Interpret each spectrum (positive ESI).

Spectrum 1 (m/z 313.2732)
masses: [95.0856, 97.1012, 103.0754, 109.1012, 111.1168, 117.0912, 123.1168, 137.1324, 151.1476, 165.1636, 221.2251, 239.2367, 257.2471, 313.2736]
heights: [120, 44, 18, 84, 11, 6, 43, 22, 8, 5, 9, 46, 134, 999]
ann: ["C7H11+", "C7H13+", "C5H11O2+", "C8H13+", "C8H15+", "C6H13O2+", "C9H15+", "C10H17+", "C11H19+", "C12H21+", "C16H29+ (C3H8O3 lost)", "C16H31O+ (C3H6O2 lost)", "C16H33O2+ (C3H4O lost)", "C19H37O3+ (precursor)"]
Best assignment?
Composition C19H37O3+; not identified further. Likely class: Glycerolipids. Eluted at 3817 s.

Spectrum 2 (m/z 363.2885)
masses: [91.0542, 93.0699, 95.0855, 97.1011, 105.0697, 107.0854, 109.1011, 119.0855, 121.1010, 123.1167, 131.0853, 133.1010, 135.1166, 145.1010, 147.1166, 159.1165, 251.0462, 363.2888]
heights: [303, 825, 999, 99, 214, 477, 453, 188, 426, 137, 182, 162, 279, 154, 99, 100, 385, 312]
ann: ["C7H7+", "C7H9+", "C7H11+", "C7H13+", "C8H9+", "C8H11+", "C8H13+", "C9H11+", "C9H13+", "C9H15+", "C10H11+", "C10H13+", "C10H15+", "C11H13+", "C11H15+", "C12H15+", null, "C23H39O3+ (precursor)"]
What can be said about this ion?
[M+H-H2O]+ of MG 20:3, C23H40O4. Eluted at 3782 s.

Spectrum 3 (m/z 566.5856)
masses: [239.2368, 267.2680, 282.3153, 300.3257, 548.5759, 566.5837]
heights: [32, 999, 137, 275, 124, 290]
ann: [null, "C18H35O+", "C19H40N+", "C19H42NO+", "C37H74NO+ (H2O lost)", "C37H76NO2+ (precursor)"]
Identity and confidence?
Ion C37H76NO2+, likely [M+H]+ of C37H75NO2; structure open. Eluted at 3837 s.

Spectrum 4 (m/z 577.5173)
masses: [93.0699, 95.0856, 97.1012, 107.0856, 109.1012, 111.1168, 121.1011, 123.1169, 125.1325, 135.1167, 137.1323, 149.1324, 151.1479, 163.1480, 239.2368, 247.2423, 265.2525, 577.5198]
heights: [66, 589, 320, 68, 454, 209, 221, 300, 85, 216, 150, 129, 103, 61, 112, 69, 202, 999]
ann: ["C7H9+", "C7H11+", "C7H13+", "C8H11+", "C8H13+", "C8H15+", "C9H13+", "C9H15+", "C9H17+", "C10H15+", "C10H17+", "C11H17+", "C11H19+", "C12H19+", "C16H31O+", "C18H31+", "C18H33O+", "C37H69O4+ (precursor)"]
Annotation?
Composition C37H69O4+; not identified further. Eluted at 3792 s.

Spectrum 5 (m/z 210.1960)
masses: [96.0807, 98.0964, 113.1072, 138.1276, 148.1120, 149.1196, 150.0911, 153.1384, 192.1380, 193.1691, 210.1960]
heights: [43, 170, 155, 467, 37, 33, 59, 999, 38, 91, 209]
ann: ["C6H10N+", "C6H12N+", "C6H13N2+ (C6H11N lost)", "C9H16N+ (C3H8N2 lost)", null, null, null, "C9H17N2+ (C3H7N lost)", null, "C12H21N2+ (NH3 lost)", "C12H24N3+ (precursor)"]
What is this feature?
Ion C12H24N3+, likely [M+H]+ of C12H23N3; structure open. Eluted at 3815 s.

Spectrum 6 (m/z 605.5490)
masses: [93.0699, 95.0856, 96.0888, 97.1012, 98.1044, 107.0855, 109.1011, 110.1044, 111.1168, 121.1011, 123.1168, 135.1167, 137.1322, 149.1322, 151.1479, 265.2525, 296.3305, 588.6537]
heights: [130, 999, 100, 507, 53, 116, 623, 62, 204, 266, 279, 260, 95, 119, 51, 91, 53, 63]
ann: ["C7H9+", "C7H11+", null, "C7H13+", null, "C8H11+", "C8H13+", null, "C8H15+", "C9H13+", "C9H15+", "C10H15+", "C10H17+", "C11H17+", "C11H19+", "C18H33O+", null, null]
Which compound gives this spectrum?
Composition C39H73O4+; not identified further. Likely class: Glycerolipids. Eluted at 3838 s.

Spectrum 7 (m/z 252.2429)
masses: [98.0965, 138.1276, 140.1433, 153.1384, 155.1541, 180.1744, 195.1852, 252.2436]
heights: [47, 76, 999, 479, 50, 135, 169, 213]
ann: ["C6H12N+", "C9H16N+", "C9H18N+", "C9H17N2+ (C6H13N lost)", "C9H19N2+ (C6H11N lost)", "C12H22N+ (C3H8N2 lost)", "C12H23N2+ (C3H7N lost)", "C15H30N3+ (precursor)"]
Which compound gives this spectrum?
Ion C15H30N3+, likely [M+H]+ of C15H29N3; structure open. Eluted at 3809 s.

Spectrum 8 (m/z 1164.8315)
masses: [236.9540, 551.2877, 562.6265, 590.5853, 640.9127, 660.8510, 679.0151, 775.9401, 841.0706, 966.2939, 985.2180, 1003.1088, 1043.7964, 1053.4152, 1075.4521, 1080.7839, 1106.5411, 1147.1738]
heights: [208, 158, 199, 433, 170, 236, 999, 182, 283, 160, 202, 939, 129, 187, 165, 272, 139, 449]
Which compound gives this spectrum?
No confident match or formula. Eluted at 3776 s.

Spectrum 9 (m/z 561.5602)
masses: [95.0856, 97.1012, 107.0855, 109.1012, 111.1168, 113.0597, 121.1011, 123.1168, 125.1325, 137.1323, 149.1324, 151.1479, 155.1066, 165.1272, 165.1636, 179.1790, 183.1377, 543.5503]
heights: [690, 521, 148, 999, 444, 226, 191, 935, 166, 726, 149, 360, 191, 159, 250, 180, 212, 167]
ann: ["C7H11+", "C7H13+", "C8H11+", "C8H13+", "C8H15+", "C6H9O2+", "C9H13+", "C9H15+", "C9H17+", "C10H17+", "C11H17+", "C11H19+", "C9H15O2+", "C11H17O+", "C12H21+", "C13H23+", "C11H19O2+", "C38H71O+ (H2O lost)"]
Annotation?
Ion formula probably C38H73O2+. Eluted at 3817 s.

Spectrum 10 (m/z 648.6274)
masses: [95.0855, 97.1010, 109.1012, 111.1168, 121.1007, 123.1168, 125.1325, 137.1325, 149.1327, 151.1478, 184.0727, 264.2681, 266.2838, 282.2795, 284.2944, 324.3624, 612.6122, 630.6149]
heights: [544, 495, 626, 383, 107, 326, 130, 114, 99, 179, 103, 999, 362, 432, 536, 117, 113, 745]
ann: ["C7H11+", "C7H13+", "C8H13+", "C8H15+", "C9H13+", "C9H15+", "C9H17+", "C10H17+", "C11H17+", "C11H19+", null, "C18H34N+", "C18H36N+", "C18H36NO+", "C18H38NO+", "C22H46N+", "C42H78NO+ (2 H2O lost)", "C42H80NO2+ (H2O lost)"]
What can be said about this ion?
Level 3: Cer 18:1;O2/24:1 | C42H81NO3 | [M+H]+. Eluted at 3849 s.

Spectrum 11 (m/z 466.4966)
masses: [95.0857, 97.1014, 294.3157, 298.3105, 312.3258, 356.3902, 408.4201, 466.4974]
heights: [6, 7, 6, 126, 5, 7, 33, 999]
ann: ["C7H11+", "C7H13+", "C20H40N+", "C19H40NO+", "C20H42NO+", "C23H50NO+", "C27H54NO+ (C4H10 lost)", "C31H64NO+ (precursor)"]
Which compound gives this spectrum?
Composition C31H64NO+; not identified further. Eluted at 3785 s.

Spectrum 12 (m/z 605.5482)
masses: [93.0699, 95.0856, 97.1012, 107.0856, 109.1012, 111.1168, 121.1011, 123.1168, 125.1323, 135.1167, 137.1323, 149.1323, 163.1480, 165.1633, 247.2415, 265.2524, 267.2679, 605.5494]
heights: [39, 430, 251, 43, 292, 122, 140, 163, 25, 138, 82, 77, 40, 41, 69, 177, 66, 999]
ann: ["C7H9+", "C7H11+", "C7H13+", "C8H11+", "C8H13+", "C8H15+", "C9H13+", "C9H15+", "C9H17+", "C10H15+", "C10H17+", "C11H17+", "C12H19+", "C12H21+", "C18H31+", "C18H33O+", "C18H35O+", "C39H73O4+ (precursor)"]
Best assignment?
Ion C39H73O4+, likely [M+H-H2O]+ of C39H74O5; structure open. Eluted at 3842 s.

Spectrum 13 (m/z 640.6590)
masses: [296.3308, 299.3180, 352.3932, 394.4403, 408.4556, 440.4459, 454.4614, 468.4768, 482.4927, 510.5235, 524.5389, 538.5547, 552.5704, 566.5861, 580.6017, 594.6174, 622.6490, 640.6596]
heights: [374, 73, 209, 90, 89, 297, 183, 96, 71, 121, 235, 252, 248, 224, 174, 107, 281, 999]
ann: ["C20H42N+", null, "C24H50N+", "C27H56N+", "C28H58N+", "C28H58NO2+", "C29H60NO2+", "C30H62NO2+", "C31H64NO2+", "C33H68NO2+", "C34H70NO2+", "C35H72NO2+", "C36H74NO2+ (C5H12O lost)", "C37H76NO2+ (C4H10O lost)", "C38H78NO2+ (C3H8O lost)", "C39H80NO2+ (C2H6O lost)", "C41H84NO2+ (H2O lost)", "C41H86NO3+ (precursor)"]
What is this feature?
Level 4: C41H85NO3 | [M+H]+. Eluted at 3775 s.

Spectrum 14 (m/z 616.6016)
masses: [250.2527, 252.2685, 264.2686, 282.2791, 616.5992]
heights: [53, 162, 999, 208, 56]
ann: ["C17H32N+", "C17H34N+", "C18H34N+", "C18H36NO+", "C41H78NO2+ (precursor)"]
Annotation?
ceramide; Cer 18:1;O2/23:1; C41H79NO3; [M+H-H2O]+. Eluted at 3794 s.

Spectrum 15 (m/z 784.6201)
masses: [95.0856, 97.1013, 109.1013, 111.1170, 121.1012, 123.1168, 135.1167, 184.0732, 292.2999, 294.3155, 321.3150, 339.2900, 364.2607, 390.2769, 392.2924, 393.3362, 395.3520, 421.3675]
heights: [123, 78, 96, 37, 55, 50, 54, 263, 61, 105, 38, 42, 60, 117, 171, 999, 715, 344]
ann: ["C7H11+", "C7H13+", "C8H13+", null, "C9H13+", "C9H15+", "C10H15+", "C5H15NO4P+", "C20H38N+", "C20H40N+", null, "C21H39O3+", null, null, null, "C25H45O3+", "C25H47O3+", "C27H49O3+"]
What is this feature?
Composition C45H87NO7P+; not identified further. Eluted at 3837 s.

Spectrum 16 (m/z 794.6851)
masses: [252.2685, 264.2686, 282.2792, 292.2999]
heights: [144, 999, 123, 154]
ann: ["C17H34N+", "C18H34N+", "C18H36NO+", "C20H38N+"]
What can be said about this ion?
Ion C48H92NO7+, likely [M+H-H2O]+ of C48H93NO8; structure open. Likely class: Sphingolipids. Eluted at 3835 s.

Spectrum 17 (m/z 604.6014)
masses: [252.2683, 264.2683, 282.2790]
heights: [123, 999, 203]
ann: ["C17H34N+", "C18H34N+", "C18H36NO+"]
Annotation?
Lipid: Cer 18:1;O2/22:0 (C40H79NO3, [M+H-H2O]+). Double-bond positions are not determined. Eluted at 3858 s.

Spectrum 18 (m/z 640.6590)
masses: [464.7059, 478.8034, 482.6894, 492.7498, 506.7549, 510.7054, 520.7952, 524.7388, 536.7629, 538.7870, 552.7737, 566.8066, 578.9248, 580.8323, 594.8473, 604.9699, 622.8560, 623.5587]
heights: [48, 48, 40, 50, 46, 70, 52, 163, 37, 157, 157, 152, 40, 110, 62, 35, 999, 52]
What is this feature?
Unknown. Eluted at 3775 s.

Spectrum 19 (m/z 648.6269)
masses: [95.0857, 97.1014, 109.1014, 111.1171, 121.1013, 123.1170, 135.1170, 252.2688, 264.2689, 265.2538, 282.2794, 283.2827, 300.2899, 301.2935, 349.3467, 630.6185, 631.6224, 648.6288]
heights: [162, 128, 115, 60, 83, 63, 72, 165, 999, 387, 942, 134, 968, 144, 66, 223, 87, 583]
ann: ["C7H11+", "C7H13+", "C8H13+", "C8H15+", "C9H13+", "C9H15+", "C10H15+", "C17H34N+", "C18H34N+", "C18H33O+", "C18H36NO+", null, "C18H38NO2+", null, "C24H45O+", "C42H80NO2+ (H2O lost)", null, "C42H82NO3+ (precursor)"]
Annotation?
Level 3: Cer 18:1;O2/24:1 | C42H81NO3 | [M+H]+. Eluted at 3788 s.

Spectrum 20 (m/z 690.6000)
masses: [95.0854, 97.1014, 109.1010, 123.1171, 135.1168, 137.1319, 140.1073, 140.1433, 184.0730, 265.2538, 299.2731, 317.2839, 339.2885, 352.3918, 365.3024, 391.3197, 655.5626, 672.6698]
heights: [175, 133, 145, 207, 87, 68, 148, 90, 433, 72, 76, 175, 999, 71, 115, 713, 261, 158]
ann: ["C7H11+", "C7H13+", "C8H13+", "C9H15+", "C10H15+", "C10H17+", null, null, "C9H12O4+•", "C18H33O+", "C22H35+", "C22H37O+", "C21H39O3+", "C24H50N+", "C23H41O3+", "C25H43O3+", "C43H75O4+ (H2O + NH3 lost)", null]
Which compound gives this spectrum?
Precursor ion composition C43H80NO5+; no structure assigned. Eluted at 3803 s.

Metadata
Sample origin: Homo sapiens
Instrument: LTQ Orbitrap Velos
Time: 48 h
Material: primary human airway epithelial cells
Method: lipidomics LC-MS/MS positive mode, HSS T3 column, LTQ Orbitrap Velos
Treatment: icMERS-CoV infection
Dataset: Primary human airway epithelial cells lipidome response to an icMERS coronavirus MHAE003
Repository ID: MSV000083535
